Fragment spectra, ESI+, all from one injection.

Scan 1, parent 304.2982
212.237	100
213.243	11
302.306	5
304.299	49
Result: The ion is C21H38N+. Class: Benzene and substituted derivatives. Estimated probability 1.00. tR 353 s.
Assigned peaks: 212.237 C14H30N+ (C7H8 lost); 304.299 C21H38N+ precursor

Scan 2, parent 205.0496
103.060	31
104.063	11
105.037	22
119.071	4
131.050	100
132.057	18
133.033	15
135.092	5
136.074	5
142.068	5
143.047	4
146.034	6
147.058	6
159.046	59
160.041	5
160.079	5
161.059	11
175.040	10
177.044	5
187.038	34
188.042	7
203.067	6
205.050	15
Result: C11H9O4+; most likely C11H8O4 as [M+H]+. No structure assigned. Estimated probability 0.94. tR 187 s.
Assigned peaks: 131.050 C9H7O+ (C2H2O3 lost); 159.046 C10H7O2+ (CH2O2 lost); 161.059 C10H9O2+ (CO2 lost); 175.040 C10H7O3+ (CH2O lost); 187.038 C11H7O3+ (H2O lost); 205.050 C11H9O4+ precursor

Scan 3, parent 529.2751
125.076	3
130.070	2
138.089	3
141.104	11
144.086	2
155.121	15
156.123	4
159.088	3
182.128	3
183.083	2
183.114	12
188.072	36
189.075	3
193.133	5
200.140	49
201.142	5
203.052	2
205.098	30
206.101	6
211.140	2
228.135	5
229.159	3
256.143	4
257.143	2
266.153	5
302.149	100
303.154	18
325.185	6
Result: C26H37N6O6+; most likely C26H36N6O6 as [M+H]+. No structure assigned. Estimated probability 0.98. tR 205 s.
Candidates for C26H36N6O6 [M+H]+, with the chance of each: CCC(C)C(NC(=O)C(N)CC(N)=O)C(=O)N1CCCC1C(=O)NC(Cc1c[nH]c2ccccc12)C(=O)O (in silico), p=14%; CC(C)CC(NC(=O)C(N)CC(N)=O)C(=O)N1CCCC1C(=O)NC(Cc1c[nH]c2ccccc12)C(=O)O (in silico), p=4%; none of these, p=82%
Assigned peaks: 183.114 C9H15N2O2+; 188.072 C11H10NO2+; 193.133 C11H17N2O+; 200.140 C9H18N3O2+; 205.098 C11H13N2O2+; 228.135 C10H18N3O3+

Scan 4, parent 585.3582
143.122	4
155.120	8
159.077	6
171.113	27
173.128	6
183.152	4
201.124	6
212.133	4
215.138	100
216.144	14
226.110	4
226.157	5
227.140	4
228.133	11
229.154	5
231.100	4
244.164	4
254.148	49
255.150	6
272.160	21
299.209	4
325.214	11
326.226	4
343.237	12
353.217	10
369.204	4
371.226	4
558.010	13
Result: C27H49N6O8+; most likely C27H48N6O8 as [M+H]+. No structure assigned. Class: Polypeptides. Estimated probability 0.94. tR 179 s.
Assigned peaks: 159.077 C6H11N2O3+; 171.113 C8H15N2O2+; 201.124 C9H17N2O3+; 226.157 C11H20N3O2+; 272.160 C12H22N3O4+; 299.209 C14H27N4O3+; 325.214 C17H29N2O4+

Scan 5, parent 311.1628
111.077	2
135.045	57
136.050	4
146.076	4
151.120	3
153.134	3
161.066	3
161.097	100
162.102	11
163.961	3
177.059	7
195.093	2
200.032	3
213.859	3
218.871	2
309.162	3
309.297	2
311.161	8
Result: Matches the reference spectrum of Avobenzone. Formula C20H22O3, ion [M+H]+, structure COc1ccc(C(=O)CC(=O)c2ccc(C(C)(C)C)cc2)cc1. Compound class: Phenylpropanoids and polyketides / Linear 1,3-diarylpropanoids. tR 433 s.
Assigned peaks: 135.045 C8H7O2+ methylenedioxybenzyl or methoxybenzoyl; 161.097 C11H13O+ (piece *C(=O)c1ccc(C(C)(C)C)cc1)

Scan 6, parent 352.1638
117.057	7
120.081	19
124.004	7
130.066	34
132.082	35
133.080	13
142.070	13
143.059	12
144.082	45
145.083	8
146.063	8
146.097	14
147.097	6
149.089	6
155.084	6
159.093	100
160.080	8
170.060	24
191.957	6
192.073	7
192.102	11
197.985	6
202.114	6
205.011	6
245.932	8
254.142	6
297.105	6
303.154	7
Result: Trp-Phe, NC(Cc1c[nH]c2ccccc12)C(=O)NC(Cc1ccccc1)C(=O)O or a close isomer (C20H21N3O3, [M+H]+). Class: Carboxylic acids and derivatives. Estimated probability 0.93. tR 198 s.
Candidates for C20H21N3O3 [M+H]+, with the chance of each: Trp-Phe, NC(Cc1c[nH]c2ccccc12)C(=O)NC(Cc1ccccc1)C(=O)O, p=93%; none of these, p=7%
Assigned peaks: 120.081 C8H10N+; 130.066 C9H8N+; 132.082 C9H10N+; 144.082 C10H10N+; 146.097 C10H12N+; 159.093 C10H11N2+; 170.060 C11H8NO+; 192.102 C11H14NO2+

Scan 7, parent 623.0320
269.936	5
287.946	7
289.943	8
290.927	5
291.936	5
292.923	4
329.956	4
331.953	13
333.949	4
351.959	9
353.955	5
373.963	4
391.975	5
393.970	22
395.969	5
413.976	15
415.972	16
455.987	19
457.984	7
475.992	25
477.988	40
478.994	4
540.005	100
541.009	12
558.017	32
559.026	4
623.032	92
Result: No confident match or formula. tR 293 s.

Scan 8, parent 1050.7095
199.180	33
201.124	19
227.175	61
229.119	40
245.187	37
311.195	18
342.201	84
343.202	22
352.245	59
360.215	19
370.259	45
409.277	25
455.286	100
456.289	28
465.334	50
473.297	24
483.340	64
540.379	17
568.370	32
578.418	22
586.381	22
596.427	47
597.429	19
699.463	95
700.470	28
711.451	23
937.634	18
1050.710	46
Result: C54H96N7O13+; most likely C54H95N7O13 as [M+H]+. No structure assigned. Estimated probability 0.98. tR 476 s.
Assigned peaks: 199.180 C11H23N2O+; 201.124 C9H17N2O3+; 227.175 C12H23N2O2+; 245.187 C12H25N2O3+; 1050.710 C54H96N7O13+ precursor

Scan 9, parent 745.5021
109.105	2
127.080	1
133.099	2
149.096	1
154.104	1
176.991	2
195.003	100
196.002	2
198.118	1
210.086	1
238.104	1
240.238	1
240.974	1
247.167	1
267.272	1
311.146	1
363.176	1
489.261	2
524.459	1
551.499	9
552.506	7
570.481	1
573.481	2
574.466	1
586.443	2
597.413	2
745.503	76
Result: C38H75NaO10P+; most likely C38H75O10P as [M+Na]+. No structure assigned. Class: Glycerophospholipids. Estimated probability 0.96. tR 594 s.
Assigned peaks: 195.003 C3H9NaO6P+; 745.503 C38H75NaO10P+ precursor

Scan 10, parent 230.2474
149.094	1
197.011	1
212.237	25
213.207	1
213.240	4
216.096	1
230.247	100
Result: The ion is C14H32NO+. Estimated probability 0.98. tR 295 s.
Candidates for C14H31NO [M+H]+, with the chance of each: 12-(dimethylamino)dodecan-6-ol, CCCCCC(O)CCCCCCN(C)C, p=14%; 12-(dimethylamino)dodecan-2-ol, CC(O)CCCCCCCCCCN(C)C, p=8%; none of these, p=78%
Assigned peaks: 212.237 C14H30N+ (H2O lost); 230.247 C14H32NO+ precursor

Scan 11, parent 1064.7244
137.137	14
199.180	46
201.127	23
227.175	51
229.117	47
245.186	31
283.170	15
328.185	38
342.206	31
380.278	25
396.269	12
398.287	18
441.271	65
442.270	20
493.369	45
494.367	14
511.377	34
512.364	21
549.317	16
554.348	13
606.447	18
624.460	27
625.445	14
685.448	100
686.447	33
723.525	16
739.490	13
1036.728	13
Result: C55H98N7O13+; most likely C55H97N7O13 as [M+H]+. No structure assigned. Class: Peptidomimetics. Estimated probability 0.95. tR 493 s.
Assigned peaks: 201.127 C14H17O+; 245.186 C12H25N2O3+; 1036.728 C54H98N7O12+ (CO lost)

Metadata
Species: Bacillus subtilis
MS platform: maXis
Study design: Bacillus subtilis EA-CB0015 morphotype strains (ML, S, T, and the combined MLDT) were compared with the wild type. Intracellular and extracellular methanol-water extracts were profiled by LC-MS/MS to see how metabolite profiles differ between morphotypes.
Run details: strain: EA-CB0015; genotype: morphotype T
Study: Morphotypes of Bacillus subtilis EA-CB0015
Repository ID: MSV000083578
